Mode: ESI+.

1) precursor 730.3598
1. 129.1007 (I=43) C6H13N2O+
2. 147.1116 (I=70) C6H15N2O2+
3. 217.1322 (I=191) C13H17N2O+
4. 226.1537 (I=131) C11H20N3O2+
5. 244.1641 (I=816) C11H22N3O3+
6. 245.1273 (I=40)
7. 245.1671 (I=97)
8. 340.1312 (I=165)
9. 341.1339 (I=32)
10. 391.2318 (I=36)
11. 459.2043 (I=44)
12. 488.2853 (I=131)
13. 489.2880 (I=36)
14. 730.3579 (I=999) precursor
Call: Ion C35H52N7O8S+, likely [M+H]+ of C35H51N7O8S; structure open. (p = 0.96). tR 4.0 min.
Chance of each structure for C35H51N7O8S [M+H]+: CSCCC(NC(=O)C1CCC(=O)N1)C(=O)N1CCCC1C(=O)NC(Cc1ccccc1)C(=O)N1CCCC1C(=O)NC(CCCCN)C(=O)O (in silico): 23%; not listed: 77%

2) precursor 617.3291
1. 127.0850 (I=262) C6H11N2O+
2. 155.0803 (I=562) C7H11N2O2+
3. 183.1482 (I=833) C10H19N2O+
4. 211.1437 (I=730) C11H19N2O2+
5. 212.1471 (I=95)
6. 217.1331 (I=170) C13H17N2O+
7. 274.1537 (I=100)
8. 284.1392 (I=213) C21H18N+
9. 302.1487 (I=141)
10. 316.1855 (I=999)
11. 317.1894 (I=185)
12. 371.2091 (I=105) C13H31N4O8+
13. 399.2020 (I=195) C21H27N4O4+
14. 617.3297 (I=151) precursor
Call: Ion C30H45N6O8+, likely [M+H]+ of C30H44N6O8; structure open. Class: Polypeptides. (p = 0.96). tR 4.0 min.
Chance of each structure for C30H44N6O8 [M+H]+: CC(C)CC(NC(=O)C1CCCN1C(=O)C(Cc1ccccc1)NC(=O)C1CCCN1C(=O)CN)C(=O)NC(CO)C(=O)O (in silico): 8%; CCC(C)C(NC(=O)C1CCCN1C(=O)C(Cc1ccccc1)NC(=O)C1CCCN1C(=O)CN)C(=O)NC(CO)C(=O)O (in silico): 8%; not listed: 84%

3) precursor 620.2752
1. 185.0910 (I=136) C8H13N2O3+
2. 217.1322 (I=999) C13H17N2O+
3. 218.1354 (I=136)
4. 233.0945 (I=285)
5. 245.1270 (I=636) C14H17N2O2+
6. 261.0892 (I=260)
7. 263.1383 (I=182)
8. 360.1911 (I=302)
9. 393.9709 (I=164)
10. 455.9880 (I=131)
11. 475.9956 (I=152)
12. 477.9900 (I=301)
13. 540.0058 (I=832)
14. 558.0164 (I=257)
Call: Ion C29H42N5O8S+, likely [M+H]+ of C29H41N5O8S; structure open. Class: Polypeptides. (p = 0.98). tR 4.2 min.
Chance of each structure for C29H41N5O8S [M+H]+: CSCCC(NC(=O)C(N)CCC(=O)O)C(=O)N1CCCC1C(=O)NC(Cc1ccccc1)C(=O)N1CCCC1C(=O)O (in silico): 23%; not listed: 77%

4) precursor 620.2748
1. 185.0914 (I=158) C8H13N2O3+
2. 217.1332 (I=999)
3. 218.1357 (I=136)
4. 233.0960 (I=248) C14H17OS+
5. 245.1281 (I=664)
6. 261.0901 (I=300)
7. 263.1389 (I=192)
8. 360.1899 (I=285)
9. 393.9725 (I=168)
10. 455.9868 (I=163)
11. 475.9937 (I=199)
12. 477.9910 (I=280)
13. 540.0077 (I=834)
14. 558.0182 (I=316)
Call: Ion C29H42N5O8S+, likely [M+H]+ of C29H41N5O8S; structure open. Class: Polypeptides. (p = 0.98). tR 4.2 min.
Chance of each structure for C29H41N5O8S [M+H]+: CSCCC(NC(=O)C(N)CCC(=O)O)C(=O)N1CCCC1C(=O)NC(Cc1ccccc1)C(=O)N1CCCC1C(=O)O (in silico): 23%; not listed: 77%

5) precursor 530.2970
1. 120.0794 (I=37)
2. 127.0852 (I=185) C6H11N2O+
3. 155.0804 (I=318) C7H11N2O2+
4. 156.0837 (I=22)
5. 183.1478 (I=31)
6. 217.1329 (I=30)
7. 229.1535 (I=999) C11H21N2O3+
8. 230.1569 (I=122)
9. 245.1270 (I=23)
10. 274.1542 (I=31)
11. 284.1383 (I=64)
12. 302.1486 (I=59) C16H20N3O3+
13. 376.2202 (I=42)
14. 530.2949 (I=27) precursor
Call: Ion C27H40N5O6+, likely [M+H]+ of C27H39N5O6; structure open. Class: Polypeptides. (p = 0.98). tR 4.4 min.
Chance of each structure for C27H39N5O6 [M+H]+: CCC(C)C(NC(=O)C1CCCN1C(=O)C(Cc1ccccc1)NC(=O)C1CCCN1C(=O)CN)C(=O)O: 49%; CC(C)CC(NC(=O)C1CCCN1C(=O)C(Cc1ccccc1)NC(=O)C1CCCN1C(=O)CN)C(=O)O: 21%; not listed: 30%

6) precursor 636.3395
1. 116.0694 (I=103) C5H10NO2+
2. 120.0800 (I=103) C8H10N+
3. 136.0734 (I=70) C8H10NO+
4. 233.1280 (I=999) C13H17N2O2+
5. 233.1634 (I=137) C14H21N2O+
6. 234.1303 (I=148)
7. 261.1228 (I=613)
8. 261.1564 (I=190) C15H21N2O2+
9. 262.1233 (I=89)
10. 262.1604 (I=38)
11. 279.1306 (I=165) C14H19N2O4+
12. 358.2100 (I=66)
13. 376.1870 (I=246) C24H26NO3+
14. 377.1852 (I=47) C23H25N2O3+
Call: Ion C34H46N5O7+, likely [M+H]+ of C34H45N5O7; structure open. (p = 1.00). tR 4.4 min.
Chance of each structure for C34H45N5O7 [M+H]+: CCC(C)C(NC(=O)C(N)Cc1ccccc1)C(=O)N1CCCC1C(=O)NC(Cc1ccc(O)cc1)C(=O)N1CCCC1C(=O)O (in silico): 7%; CC(C)CC(NC(=O)C(N)Cc1ccccc1)C(=O)N1CCCC1C(=O)NC(Cc1ccc(O)cc1)C(=O)N1CCCC1C(=O)O (in silico): 5%; not listed: 88%

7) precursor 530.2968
1. 120.0795 (I=51) C8H10N+
2. 127.0854 (I=232) C6H11N2O+
3. 155.0802 (I=355) C7H11N2O2+
4. 156.0829 (I=31)
5. 183.1479 (I=32)
6. 217.1323 (I=33)
7. 229.1533 (I=999) C11H21N2O3+
8. 230.1566 (I=125)
9. 274.1534 (I=29)
10. 284.1376 (I=76) C16H18N3O2+
11. 302.1488 (I=54) C16H20N3O3+
12. 376.2215 (I=35)
13. 399.2016 (I=20)
14. 530.2954 (I=24) precursor
Call: Ion C27H40N5O6+, likely [M+H]+ of C27H39N5O6; structure open. Class: Polypeptides. (p = 0.99). tR 4.4 min.
Chance of each structure for C27H39N5O6 [M+H]+: CCC(C)C(NC(=O)C1CCCN1C(=O)C(Cc1ccccc1)NC(=O)C1CCCN1C(=O)CN)C(=O)O: 49%; CC(C)CC(NC(=O)C1CCCN1C(=O)C(Cc1ccccc1)NC(=O)C1CCCN1C(=O)CN)C(=O)O: 21%; not listed: 30%

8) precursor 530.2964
1. 120.0789 (I=58) C8H10N+
2. 127.0849 (I=260) C6H11N2O+
3. 155.0798 (I=416) C7H11N2O2+
4. 156.0834 (I=31)
5. 183.1483 (I=46) C10H19N2O+
6. 217.1323 (I=39)
7. 229.1531 (I=999) C11H21N2O3+
8. 230.1563 (I=127)
9. 245.1251 (I=20)
10. 274.1540 (I=28)
11. 284.1380 (I=68)
12. 302.1483 (I=45) C16H20N3O3+
13. 376.2229 (I=30)
14. 530.2958 (I=19) precursor
Call: Ion C27H40N5O6+, likely [M+H]+ of C27H39N5O6; structure open. Class: Polypeptides. (p = 0.99). tR 4.4 min.
Chance of each structure for C27H39N5O6 [M+H]+: CCC(C)C(NC(=O)C1CCCN1C(=O)C(Cc1ccccc1)NC(=O)C1CCCN1C(=O)CN)C(=O)O: 49%; CC(C)CC(NC(=O)C1CCCN1C(=O)C(Cc1ccccc1)NC(=O)C1CCCN1C(=O)CN)C(=O)O: 21%; not listed: 30%

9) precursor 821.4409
1. 155.0799 (I=136) C7H11N2O2+
2. 169.1322 (I=561) C9H17N2O+
3. 197.1273 (I=142) C10H17N2O2+
4. 215.1379 (I=999) C10H19N2O3+
5. 272.1589 (I=430)
6. 338.1336 (I=463)
7. 385.2433 (I=346)
8. 409.2069 (I=513)
9. 437.2014 (I=995)
10. 438.2046 (I=236)
11. 550.2857 (I=444)
12. 551.2888 (I=126)
13. 581.3633 (I=275)
14. 607.3064 (I=353)
Call: Ion C38H61N8O12+, likely [M+H]+ of C38H60N8O12; structure open. Class: Polypeptides. (p = 0.93). tR 4.4 min.
Chance of each structure for C38H60N8O12 [M+H]+: CC(C)CC(NC(=O)C(NC(=O)C1CCCN1C(=O)C(CCC(=O)O)NC(=O)C1CCC(=O)N1)C(C)C)C(=O)NCC(=O)N1CCCC1C(=O)NC(C(=O)O)C(C)C (in silico): 20%; not listed: 80%

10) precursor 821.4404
1. 155.0805 (I=122) C7H11N2O2+
2. 169.1324 (I=639) C9H17N2O+
3. 197.1282 (I=141) C10H17N2O2+
4. 215.1386 (I=999) C10H19N2O3+
5. 272.1606 (I=422)
6. 338.1344 (I=460)
7. 385.2440 (I=341)
8. 409.2084 (I=587)
9. 437.2029 (I=972)
10. 438.2050 (I=229)
11. 550.2846 (I=434)
12. 551.2899 (I=131)
13. 581.3649 (I=227)
14. 607.3077 (I=313)
Call: Ion C38H61N8O12+, likely [M+H]+ of C38H60N8O12; structure open. Class: Polypeptides. (p = 0.93). tR 4.5 min.
Chance of each structure for C38H60N8O12 [M+H]+: CC(C)CC(NC(=O)C(NC(=O)C1CCCN1C(=O)C(CCC(=O)O)NC(=O)C1CCC(=O)N1)C(C)C)C(=O)NCC(=O)N1CCCC1C(=O)NC(C(=O)O)C(C)C (in silico): 20%; not listed: 80%

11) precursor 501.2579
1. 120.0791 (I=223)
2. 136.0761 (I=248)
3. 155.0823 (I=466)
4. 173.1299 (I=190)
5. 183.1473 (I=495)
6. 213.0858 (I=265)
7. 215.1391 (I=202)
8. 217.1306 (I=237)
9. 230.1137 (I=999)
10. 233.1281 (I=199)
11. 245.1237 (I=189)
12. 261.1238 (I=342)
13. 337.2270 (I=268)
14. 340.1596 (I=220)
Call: No confident match or formula. tR 4.5 min.

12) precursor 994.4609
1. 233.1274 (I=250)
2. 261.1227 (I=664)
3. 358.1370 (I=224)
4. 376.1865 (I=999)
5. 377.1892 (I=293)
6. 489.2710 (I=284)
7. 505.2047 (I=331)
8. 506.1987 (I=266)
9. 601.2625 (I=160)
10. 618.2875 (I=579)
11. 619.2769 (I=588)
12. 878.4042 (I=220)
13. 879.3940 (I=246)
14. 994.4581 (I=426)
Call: Not annotated. tR 4.6 min.

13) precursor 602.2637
1. 116.0694 (I=165) C5H10NO2+
2. 167.0807 (I=108) C8H11N2O2+
3. 215.0853 (I=52)
4. 217.1326 (I=999) C13H17N2O+
5. 218.1359 (I=132)
6. 243.0780 (I=68)
7. 245.1279 (I=366)
8. 246.1298 (I=61)
9. 257.0938 (I=93)
10. 263.1382 (I=100)
11. 340.1321 (I=267)
12. 341.1318 (I=57)
13. 360.1912 (I=180)
14. 459.2043 (I=84)
Call: Ion C29H40N5O7S+, likely [M+H]+ of C29H39N5O7S; structure open. (p = 0.98). tR 4.8 min.
Chance of each structure for C29H39N5O7S [M+H]+: CSCCC(NC(=O)C1CCC(=O)N1)C(=O)N1CCCC1C(=O)NC(Cc1ccccc1)C(=O)N1CCCC1C(=O)O (in silico): 22%; not listed: 78%

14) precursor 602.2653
1. 116.0697 (I=197) C5H10NO2+
2. 167.0794 (I=108) C8H11N2O2+
3. 217.1322 (I=999) C13H17N2O+
4. 218.1354 (I=136)
5. 243.0797 (I=71)
6. 245.1284 (I=262)
7. 246.1287 (I=49) C15H20NS+
8. 257.0974 (I=52)
9. 263.1371 (I=129) C14H19N2O3+
10. 340.1326 (I=259) C20H22NO2S+
11. 341.1350 (I=47)
12. 360.1936 (I=134)
13. 459.2072 (I=93)
14. 487.2001 (I=39)
Call: Ion C29H40N5O7S+, likely [M+H]+ of C29H39N5O7S; structure open. (p = 0.97). tR 4.8 min.
Chance of each structure for C29H39N5O7S [M+H]+: CSCCC(NC(=O)C1CCC(=O)N1)C(=O)N1CCCC1C(=O)NC(Cc1ccccc1)C(=O)N1CCCC1C(=O)O (in silico): 22%; not listed: 78%

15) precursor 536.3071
1. 115.0491 (I=26)
2. 126.0539 (I=58) C6H8NO2+
3. 166.0837 (I=15)
4. 183.1140 (I=63) C14H15+
5. 183.1454 (I=29)
6. 195.1121 (I=80) C10H15N2O2+
7. 211.1467 (I=16)
8. 229.0948 (I=22)
9. 229.1533 (I=999) C11H21N2O3+
10. 230.1563 (I=95)
11. 245.1255 (I=16)
12. 308.1617 (I=53)
13. 326.2055 (I=832)
14. 327.2086 (I=143)
Call: Ion C26H42N5O7+, likely [M+H]+ of C26H41N5O7; structure open. Class: Polypeptides. (p = 0.99). tR 4.8 min.
Chance of each structure for C26H41N5O7 [M+H]+: CCC(C)C(NC(=O)C1CCCN1C(=O)C1CCCN1C(=O)C(NC(=O)C1CCC(=O)N1)C(C)C)C(=O)O (in silico): 10%; CC(C)CC(NC(=O)C1CCCN1C(=O)C1CCCN1C(=O)C(NC(=O)C1CCC(=O)N1)C(C)C)C(=O)O (in silico): 6%; not listed: 84%

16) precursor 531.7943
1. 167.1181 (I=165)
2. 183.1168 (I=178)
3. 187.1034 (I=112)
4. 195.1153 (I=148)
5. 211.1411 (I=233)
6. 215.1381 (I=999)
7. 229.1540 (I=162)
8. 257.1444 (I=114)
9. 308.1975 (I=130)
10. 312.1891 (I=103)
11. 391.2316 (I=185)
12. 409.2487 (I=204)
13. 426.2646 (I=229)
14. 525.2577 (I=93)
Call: No annotation. tR 4.9 min.

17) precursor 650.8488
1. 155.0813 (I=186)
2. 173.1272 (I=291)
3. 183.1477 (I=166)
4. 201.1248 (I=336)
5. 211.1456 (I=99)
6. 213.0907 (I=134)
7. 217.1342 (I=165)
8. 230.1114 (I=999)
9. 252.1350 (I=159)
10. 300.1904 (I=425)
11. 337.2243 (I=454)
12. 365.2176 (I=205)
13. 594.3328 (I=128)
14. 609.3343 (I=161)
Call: Not annotated. tR 5.1 min.

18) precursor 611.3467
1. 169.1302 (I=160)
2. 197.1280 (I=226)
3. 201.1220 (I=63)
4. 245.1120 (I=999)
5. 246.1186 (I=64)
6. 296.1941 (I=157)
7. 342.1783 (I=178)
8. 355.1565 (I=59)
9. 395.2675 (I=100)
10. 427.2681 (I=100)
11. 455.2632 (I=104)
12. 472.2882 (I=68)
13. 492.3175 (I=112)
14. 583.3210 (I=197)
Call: Unknown. tR 5.1 min.

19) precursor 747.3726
1. 116.0680 (I=46)
2. 211.1429 (I=42) C11H19N2O2+
3. 231.1120 (I=40) C13H15N2O2+
4. 233.1271 (I=999) C13H17N2O2+
5. 234.1299 (I=136)
6. 261.1226 (I=493)
7. 262.1243 (I=91)
8. 279.1319 (I=84)
9. 372.1931 (I=121)
10. 376.1871 (I=277) C24H26NO3+
11. 377.1884 (I=91)
12. 441.2466 (I=40)
13. 469.2456 (I=135) C30H33N2O3+
14. 604.3151 (I=64)
Call: Ion C39H51N6O9+, likely [M+H]+ of C39H50N6O9; structure open. Class: Polypeptides. (p = 0.96). tR 5.3 min.

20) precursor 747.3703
1. 116.0700 (I=59) C5H10NO2+
2. 136.0722 (I=67)
3. 183.1478 (I=68) C10H19N2O+
4. 215.1418 (I=65) C15H19O+
5. 233.1276 (I=999) C13H17N2O2+
6. 234.1319 (I=191)
7. 261.1233 (I=554)
8. 262.1274 (I=88)
9. 279.1372 (I=199)
10. 372.1859 (I=100)
11. 376.1877 (I=411) C24H26NO3+
12. 377.1866 (I=96)
13. 441.2486 (I=63)
14. 469.2466 (I=151)
Call: Ion C39H51N6O9+, likely [M+H]+ of C39H50N6O9; structure open. Class: Polypeptides. (p = 0.94). tR 5.3 min.

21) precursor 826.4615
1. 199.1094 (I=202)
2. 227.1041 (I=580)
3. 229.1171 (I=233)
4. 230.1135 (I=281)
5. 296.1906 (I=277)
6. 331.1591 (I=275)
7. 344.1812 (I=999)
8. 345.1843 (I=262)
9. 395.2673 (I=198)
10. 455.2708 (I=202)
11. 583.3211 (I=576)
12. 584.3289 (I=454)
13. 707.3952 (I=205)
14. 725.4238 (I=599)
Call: No confident match or formula. tR 5.4 min.

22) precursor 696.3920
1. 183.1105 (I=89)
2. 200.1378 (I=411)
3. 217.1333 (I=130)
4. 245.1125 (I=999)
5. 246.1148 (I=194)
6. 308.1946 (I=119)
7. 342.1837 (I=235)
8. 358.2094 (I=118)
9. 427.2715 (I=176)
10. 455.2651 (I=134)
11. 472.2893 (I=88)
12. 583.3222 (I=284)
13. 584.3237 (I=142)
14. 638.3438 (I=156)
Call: No confident match or formula. tR 5.6 min.

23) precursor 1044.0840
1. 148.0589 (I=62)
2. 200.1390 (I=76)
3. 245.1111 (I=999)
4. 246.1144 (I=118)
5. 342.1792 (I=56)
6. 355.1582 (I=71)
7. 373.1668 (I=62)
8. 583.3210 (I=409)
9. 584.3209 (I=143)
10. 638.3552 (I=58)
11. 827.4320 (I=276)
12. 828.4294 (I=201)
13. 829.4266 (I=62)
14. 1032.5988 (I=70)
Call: No confident match or formula. tR 5.6 min.

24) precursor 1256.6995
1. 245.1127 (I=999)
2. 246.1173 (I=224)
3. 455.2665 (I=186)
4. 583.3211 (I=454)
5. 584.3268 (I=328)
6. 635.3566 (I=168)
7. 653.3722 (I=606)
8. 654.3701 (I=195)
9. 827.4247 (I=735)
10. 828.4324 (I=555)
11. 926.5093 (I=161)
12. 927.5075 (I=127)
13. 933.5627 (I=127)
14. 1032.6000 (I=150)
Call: Not annotated. tR 5.7 min.

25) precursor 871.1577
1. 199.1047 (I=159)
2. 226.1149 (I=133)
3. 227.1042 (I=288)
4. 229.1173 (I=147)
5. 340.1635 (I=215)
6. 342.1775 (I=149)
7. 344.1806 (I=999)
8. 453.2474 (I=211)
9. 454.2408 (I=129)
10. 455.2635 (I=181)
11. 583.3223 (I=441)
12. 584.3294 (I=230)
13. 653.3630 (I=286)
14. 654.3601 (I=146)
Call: Not annotated. tR 5.8 min.

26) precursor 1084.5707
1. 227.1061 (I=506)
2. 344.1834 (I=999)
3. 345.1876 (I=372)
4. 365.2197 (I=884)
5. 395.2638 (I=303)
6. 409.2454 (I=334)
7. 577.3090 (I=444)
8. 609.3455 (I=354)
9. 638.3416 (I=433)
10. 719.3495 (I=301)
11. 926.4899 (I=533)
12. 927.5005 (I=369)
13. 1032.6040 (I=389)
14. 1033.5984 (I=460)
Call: Unknown. tR 6.0 min.

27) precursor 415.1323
1. 115.0566 (I=29) C6H11S+
2. 143.0510 (I=55) C7H11OS+
3. 155.0507 (I=30)
4. 171.0442 (I=999)
5. 171.0851 (I=65)
6. 172.0462 (I=123)
7. 181.0666 (I=130) C10H13OS+
8. 182.0628 (I=50) C9H12NOS+
9. 199.0746 (I=822) C13H11O2+
10. 200.0814 (I=106)
11. 227.0593 (I=56)
12. 256.0991 (I=212) C12H18NO3S+
13. 377.2295 (I=52)
14. 378.2213 (I=35)
Call: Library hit: nafcillin; C21H22N2O5S; [M+H]+; CCOc1ccc2ccccc2c1C(=O)NC1C(=O)N2C1SC(C)(C)C2C(=O)O. No standard was run, so an isomer is possible. Class: Carboxylic acids and derivatives. tR 6.1 min.

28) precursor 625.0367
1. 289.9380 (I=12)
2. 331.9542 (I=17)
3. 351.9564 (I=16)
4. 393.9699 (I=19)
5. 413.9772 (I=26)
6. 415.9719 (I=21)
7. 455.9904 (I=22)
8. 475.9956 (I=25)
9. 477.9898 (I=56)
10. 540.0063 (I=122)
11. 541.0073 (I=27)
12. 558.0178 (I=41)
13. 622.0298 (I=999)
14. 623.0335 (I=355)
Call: No confident match or formula. tR 7.9 min.

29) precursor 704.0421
1. 324.9371 (I=30)
2. 402.8611 (I=34)
3. 473.9389 (I=30)
4. 542.8831 (I=35)
5. 593.9779 (I=30)
6. 641.0048 (I=36)
7. 644.0084 (I=999) C18H18ClF3NO19+ (CH4N2O lost)
8. 645.0019 (I=188) C17H17ClF3N2O19+ (C2H5NO lost)
9. 657.9665 (I=31)
Call: Formula only (level 4): C19H21ClF3N3O20, [M+H]+. tR 8.4 min.

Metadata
Source: Staphylococcus aureus
MS platform: impact
Study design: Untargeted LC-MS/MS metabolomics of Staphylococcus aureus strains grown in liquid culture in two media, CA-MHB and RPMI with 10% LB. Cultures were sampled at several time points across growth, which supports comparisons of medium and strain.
Method: positive polarity, MS2
Time: 1.5 h
Medium: RPMI + 10% LB
Strain: LAC
Data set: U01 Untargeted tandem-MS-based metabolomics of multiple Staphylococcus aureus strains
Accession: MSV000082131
